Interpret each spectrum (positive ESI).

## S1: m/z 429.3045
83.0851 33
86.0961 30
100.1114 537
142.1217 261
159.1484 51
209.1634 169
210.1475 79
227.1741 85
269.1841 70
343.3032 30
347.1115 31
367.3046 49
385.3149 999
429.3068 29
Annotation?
Likely formula C21H40N4O5 ([M+H]+, ion C21H41N4O5+). Class: Fatty Acyls. Elutes at 177 s.
Annotated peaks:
  m/z 429.3068 C21H41N4O5+ precursor
  m/z 385.3149 C20H41N4O3+
  m/z 367.3046 C20H39N4O2+
  m/z 269.1841 C14H25N2O3+
  m/z 227.1741 C12H23N2O2+
  m/z 210.1475 C12H20NO2+
  m/z 209.1634 C12H21N2O+
  m/z 159.1484 C8H19N2O+
  m/z 142.1217 C8H16NO+
  m/z 100.1114 C6H14N+

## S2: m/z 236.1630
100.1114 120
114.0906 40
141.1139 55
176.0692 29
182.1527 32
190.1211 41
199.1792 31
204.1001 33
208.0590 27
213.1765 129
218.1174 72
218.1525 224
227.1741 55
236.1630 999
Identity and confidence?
The ion is C14H22NO2+. Elutes at 178 s.
Annotated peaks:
  m/z 236.1630 C14H22NO2+ precursor
  m/z 218.1525 C14H20NO+
  m/z 190.1211 C12H16NO+
  m/z 182.1527 C11H20NO+
  m/z 114.0906 C6H12NO+
  m/z 100.1114 C6H14N+

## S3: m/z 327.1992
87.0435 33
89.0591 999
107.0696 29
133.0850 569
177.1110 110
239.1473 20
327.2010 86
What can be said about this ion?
The ion is C14H31O8+. Class: Organooxygen compounds. Elutes at 178 s.
Annotated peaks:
  m/z 327.2010 C14H31O8+ precursor
  m/z 177.1110 C8H17O4+
  m/z 133.0850 C6H13O3+
  m/z 89.0591 C4H9O2+

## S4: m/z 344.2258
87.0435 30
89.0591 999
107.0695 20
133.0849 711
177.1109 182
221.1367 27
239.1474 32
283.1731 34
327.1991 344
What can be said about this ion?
[M+NH4]+ of C14H30O8: heptaethylene glycol, OCCOCCOCCOCCOCCOCCOCCO. Class: Organooxygen compounds. Elutes at 177 s.
Possible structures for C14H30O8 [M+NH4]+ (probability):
  heptaethylene glycol, OCCOCCOCCOCCOCCOCCOCCO: 96%
  other: 4%
Annotated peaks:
  m/z 327.1991 C14H31O8+
  m/z 177.1109 C8H17O4+ (piece *CCOCCOCCOCCO)
  m/z 133.0849 C6H13O3+ (piece *CCOCCOCCO)
  m/z 89.0591 C4H9O2+ (piece *CCOCCO)

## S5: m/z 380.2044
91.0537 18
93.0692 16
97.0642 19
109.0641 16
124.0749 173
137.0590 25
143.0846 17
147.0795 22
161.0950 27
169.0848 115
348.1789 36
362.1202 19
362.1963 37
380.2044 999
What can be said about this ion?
The ion is C20H30NO6+. Elutes at 178 s.
Annotated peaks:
  m/z 380.2044 C20H30NO6+ precursor
  m/z 348.1789 C19H26NO5+
  m/z 169.0848 C9H13O3+
  m/z 161.0950 C11H13O+
  m/z 147.0795 C10H11O+
  m/z 143.0846 C11H11+
  m/z 137.0590 C8H9O2+
  m/z 124.0749 C7H10NO+
  m/z 109.0641 C7H9O+
  m/z 97.0642 C6H9O+
  m/z 93.0692 C7H9+
  m/z 91.0537 C7H7+

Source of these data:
Source given for the study: environmental samples
Mass spectrometer: Q Exactive
This injection: extract: PPL solid-phase extraction; bloom: 3; setting: BEAST 2018 mesocosm experiment; material: seawater dissolved organic matter
Title: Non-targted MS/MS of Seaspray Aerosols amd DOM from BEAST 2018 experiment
Tags: DOM, Seaspray, Aerosol
